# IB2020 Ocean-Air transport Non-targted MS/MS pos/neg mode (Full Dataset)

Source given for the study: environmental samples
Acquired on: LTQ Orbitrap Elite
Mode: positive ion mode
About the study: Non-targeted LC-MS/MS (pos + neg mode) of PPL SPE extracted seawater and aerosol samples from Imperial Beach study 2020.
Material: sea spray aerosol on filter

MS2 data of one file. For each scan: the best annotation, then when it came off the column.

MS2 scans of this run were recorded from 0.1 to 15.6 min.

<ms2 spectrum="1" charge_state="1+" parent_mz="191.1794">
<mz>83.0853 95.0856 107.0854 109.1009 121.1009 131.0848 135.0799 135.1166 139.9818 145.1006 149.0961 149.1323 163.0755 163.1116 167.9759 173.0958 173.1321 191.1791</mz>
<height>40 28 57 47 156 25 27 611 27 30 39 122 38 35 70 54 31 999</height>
<ion>"C6H11+" "C7H11+ loss of C7H12" "C8H11+ loss of C6H12" "C8H13+ loss of C6H10" "C9H13+ loss of C5H10" "" "" "C10H15+ loss of C4H8" "" "" "" "C11H17+ loss of C3H6" "" "" "" "" "" "C14H23+ precursor"</ion>
</ms2>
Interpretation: The ion is C14H23+. Elutes at 8.3 min.

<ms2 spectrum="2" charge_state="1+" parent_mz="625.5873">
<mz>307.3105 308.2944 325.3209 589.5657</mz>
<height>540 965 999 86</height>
<ion>"C20H39N2+" "C20H38NO+" "C20H41N2O+" "C38H73N2O2+ loss of 2 H2O"</ion>
</ms2>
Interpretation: The ion is C38H77N2O4+. Elutes at 11.2 min.

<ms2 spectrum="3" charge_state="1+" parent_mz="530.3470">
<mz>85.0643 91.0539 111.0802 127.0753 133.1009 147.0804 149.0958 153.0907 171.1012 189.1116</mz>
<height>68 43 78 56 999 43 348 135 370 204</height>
<ion>"C5H9O+" "C7H7+" "C7H11O+" "C7H11O2+" "C10H13+" "C10H11O+" "C10H13O+" "C9H13O2+" "C9H15O3+" "C9H17O4+"</ion>
</ms2>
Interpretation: The ion is C31H48NO6+. Class: Benzene and substituted derivatives. Elutes at 10.2 min.

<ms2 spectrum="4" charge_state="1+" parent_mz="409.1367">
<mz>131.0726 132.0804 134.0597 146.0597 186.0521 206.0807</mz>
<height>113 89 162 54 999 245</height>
<ion>"C9H9N+•" "C9H10N+" "C8H8NO+" "C9H8NO+" "C9H7F3N+ (*N=C(C)c1cccc(C(F)(F)F)c1)" "C11H12NO3+ (*Cc1ccccc1C(=NOC)C(=O)OC)"</ion>
</ms2>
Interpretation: Putatively Trifloxystrobin (C20H19F3N2O4, [M+H]+): CON=C(C(=O)OC)c1ccccc1CON=C(C)c1cccc(C(F)(F)F)c1. Elutes at 9.6 min.

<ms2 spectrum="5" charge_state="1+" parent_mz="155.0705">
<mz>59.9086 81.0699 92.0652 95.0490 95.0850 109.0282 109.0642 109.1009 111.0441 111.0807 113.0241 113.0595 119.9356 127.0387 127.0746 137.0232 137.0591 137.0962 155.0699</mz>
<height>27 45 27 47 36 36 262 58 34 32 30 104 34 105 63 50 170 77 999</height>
<ion>"" "C6H9+ loss of C2H2O3" "" "C6H7O+ loss of C2H4O2" "" "C6H5O2+ loss of C2H6O" "C7H9O+ loss of CH2O2" "" "C6H7O2+ loss of C2H4O" "C7H11O+ loss of CO2" "" "C6H9O2+ loss of C2H2O" "" "" "C7H11O2+ loss of CO" "" "C8H9O2+ loss of H2O" "" "C8H11O3+ precursor"</ion>
</ms2>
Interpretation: Level 3: related to the [M+H-H2O]+ ion of 3,4-dihydroxyphenylglycol, OCC(O)c1ccc(O)c(O)c1, with +H2 (+2.0157 Da). (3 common, 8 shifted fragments) That gives C8H11O3+. The scaffold is a hypothesis. Elutes at 0.4 min.

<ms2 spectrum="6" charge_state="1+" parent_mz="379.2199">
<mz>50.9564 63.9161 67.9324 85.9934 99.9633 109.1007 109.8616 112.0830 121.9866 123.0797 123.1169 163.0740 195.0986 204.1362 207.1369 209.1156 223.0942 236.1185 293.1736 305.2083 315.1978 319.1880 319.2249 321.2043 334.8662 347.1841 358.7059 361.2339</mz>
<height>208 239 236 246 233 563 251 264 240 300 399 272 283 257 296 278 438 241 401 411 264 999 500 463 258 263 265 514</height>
<ion>"" "" "" "" "" "C8H13+" "" "" "" "C8H11O+" "C9H15+" "C10H11O2+" "C9H16NaO3+" "C11H19NNaO+" "C13H19O2+" "" "C10H16NaO4+" "" "C17H25O4+ loss of CH7N2NaO" "C17H30NaO3+ loss of CH2N2O2" "" "C17H28NaO4+ loss of CH4N2O" "" "" "" "" "" ""</ion>
</ms2>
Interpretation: The ion is C18H32N2NaO5+. Another ion of the same compound would help confirm this. Elutes at 8.3 min.

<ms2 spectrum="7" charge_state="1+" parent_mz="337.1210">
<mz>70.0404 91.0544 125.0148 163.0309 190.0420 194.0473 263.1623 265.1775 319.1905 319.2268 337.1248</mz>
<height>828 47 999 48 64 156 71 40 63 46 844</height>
<ion>"" "C7H7+" "C7H6Cl+" "C10H8Cl+" "C11H9ClN+" "" "" "" "" "" ""</ion>
</ms2>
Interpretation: Tentative: Fenbuconazole (C19H17ClN4, [M+H]+), N#CC(CCc1ccc(Cl)cc1)(Cn1cncn1)c1ccccc1, or a close isomer. Elutes at 8.7 min.

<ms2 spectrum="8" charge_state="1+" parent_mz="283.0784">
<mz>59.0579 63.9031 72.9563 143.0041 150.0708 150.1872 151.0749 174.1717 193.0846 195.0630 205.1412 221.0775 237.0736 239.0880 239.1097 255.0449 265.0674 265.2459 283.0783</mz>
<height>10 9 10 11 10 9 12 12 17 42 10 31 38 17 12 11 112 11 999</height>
<ion>"" "" "" "" "" "" "C9H11O2+" "" "" "C8H12NaO4+ loss of C3H4O3" "" "C10H14NaO4+ loss of CH2O3" "C10H14NaO5+ loss of CH2O2" "C10H16NaO5+ loss of CO2" "" "" "C11H14NaO6+ loss of H2O" "" "C11H16NaO7+ precursor"</ion>
</ms2>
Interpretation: C11H16NaO7+; most likely C11H16O7 as [M+Na]+. No structure assigned. Elutes at 1.8 min.

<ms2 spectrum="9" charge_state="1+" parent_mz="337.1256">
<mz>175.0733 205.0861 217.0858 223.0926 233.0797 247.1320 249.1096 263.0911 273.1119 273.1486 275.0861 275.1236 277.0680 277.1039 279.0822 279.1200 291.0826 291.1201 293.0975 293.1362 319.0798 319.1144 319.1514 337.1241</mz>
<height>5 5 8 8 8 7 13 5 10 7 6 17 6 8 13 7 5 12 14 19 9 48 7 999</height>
<ion>"C9H12NaO2+" "C12H13O3+" "C13H13O3+" "C10H16NaO4+" "C13H13O4+" "" "C12H18NaO4+ loss of C3H4O3" "C14H15O5+ loss of CH7NaO2" "" "" "" "" "C12H14NaO6+ loss of C3H8O" "C13H18NaO5+ loss of C2H4O2" "C12H16NaO6+ loss of C3H6O" "C13H20NaO5+ loss of C2H2O2" "C13H16NaO6+ loss of C2H6O" "C14H20NaO5+ loss of CH2O2" "" "C14H22NaO5+ loss of CO2" "" "C15H20NaO6+ loss of H2O" "" "C15H22NaO7+ precursor"</ion>
</ms2>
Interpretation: C15H22NaO7+; most likely C15H22O7 as [M+Na]+. No structure assigned. Elutes at 3.6 min.

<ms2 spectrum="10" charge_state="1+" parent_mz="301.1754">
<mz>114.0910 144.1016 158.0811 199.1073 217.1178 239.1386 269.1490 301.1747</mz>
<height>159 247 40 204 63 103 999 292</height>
<ion>"C6H12NO+" "C7H14NO2+" "C7H12NO3+" "C9H15N2O3+" "C9H17N2O4+ loss of C5H8O" "C12H19N2O3+ loss of C2H6O2" "C13H21N2O4+ loss of CH4O" "C14H25N2O5+ precursor"</ion>
</ms2>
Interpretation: The ion is C14H25N2O5+. Elutes at 6.4 min.

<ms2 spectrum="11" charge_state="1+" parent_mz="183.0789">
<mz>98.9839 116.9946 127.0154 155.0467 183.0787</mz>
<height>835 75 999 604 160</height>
<ion>"H4O4P+ loss of C6H12" "" "C2H8O4P+ loss of C4H8" "C4H12O4P+ loss of C2H4" "C6H16O4P+ precursor"</ion>
</ms2>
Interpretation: Best structure, with high confidence: Triethyl phosphate, CCOP(=O)(OCC)OCC (C6H15O4P, [M+H]+). Elutes at 4.7 min.
Ranked candidates for C6H15O4P [M+H]+: Triethyl phosphate, CCOP(=O)(OCC)OCC, p=97% | something else, p=3%

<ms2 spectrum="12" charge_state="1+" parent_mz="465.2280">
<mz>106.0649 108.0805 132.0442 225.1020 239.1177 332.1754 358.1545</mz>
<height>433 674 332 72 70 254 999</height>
<ion>"C7H8N+" "C7H10N+" "C8H6NO+" "C14H13N2O+" "C15H15N2O+" "C21H22N3O+" "C22H20N3O2+"</ion>
</ms2>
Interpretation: C29H29N4O2+; most likely C29H28N4O2 as [M+H]+. No structure assigned. Elutes at 9.2 min.
Ranked candidates for C29H28N4O2 [M+H]+: Cc1ccc(NC(=O)Nc2ccc(Cc3ccc(NC(=O)Nc4ccc(C)cc4)cc3)cc2)cc1, p=30% | Cc1cccc(NC(=O)Nc2ccc(Cc3ccc(NC(=O)Nc4cccc(C)c4)cc3)cc2)c1, p=22% | Cc1ccccc1NC(=O)Nc1ccc(Cc2ccc(NC(=O)Nc3ccccc3C)cc2)cc1, p=7% | something else, p=41%

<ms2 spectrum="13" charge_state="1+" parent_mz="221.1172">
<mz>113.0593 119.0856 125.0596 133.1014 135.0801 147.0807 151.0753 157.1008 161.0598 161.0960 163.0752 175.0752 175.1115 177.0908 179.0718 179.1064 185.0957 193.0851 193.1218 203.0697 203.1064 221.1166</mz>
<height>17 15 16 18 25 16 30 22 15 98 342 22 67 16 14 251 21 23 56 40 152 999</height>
<ion>"C6H9O2+" "" "C7H9O2+ loss of C6H8O" "" "C9H11O+ loss of C4H6O2" "" "C9H11O2+ loss of C4H6O" "C12H13+ loss of CH2O2 + H2O" "C10H9O2+ loss of C3H8O" "C11H13O+ loss of C2H4O2" "C10H11O2+ loss of C3H6O" "C11H11O2+ loss of C2H6O" "C12H15O+ loss of CH2O2" "C11H13O2+ loss of C2H4O" "" "C11H15O2+ loss of C2H2O" "C13H13O+ loss of 2 H2O" "C11H13O3+ loss of C2H4" "C12H17O2+ loss of CO" "" "C13H15O2+ loss of H2O" "C13H17O3+ precursor"</ion>
</ms2>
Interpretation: Level 3: related to the [M+H-H2O]+ ion of Gamma-CEHC, Cc1c(O)cc2c(c1C)OC(C)(CCC(=O)O)CC2, with -C2H2 (-26.0157 Da). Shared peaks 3, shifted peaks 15. That gives C13H17O3+. The link is tentative. Elutes at 3.9 min.

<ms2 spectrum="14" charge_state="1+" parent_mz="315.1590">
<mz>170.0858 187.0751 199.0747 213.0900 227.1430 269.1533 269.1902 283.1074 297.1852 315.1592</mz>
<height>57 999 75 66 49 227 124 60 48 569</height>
<ion>"" "C12H11O2+" "C13H11O2+" "C14H13O2+" "C16H19O+ loss of C3H4O3" "C18H21O2+ loss of CH2O2" "" "" "" "C19H23O4+ precursor"</ion>
</ms2>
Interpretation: The ion is C19H23O4+. Elutes at 7.2 min.
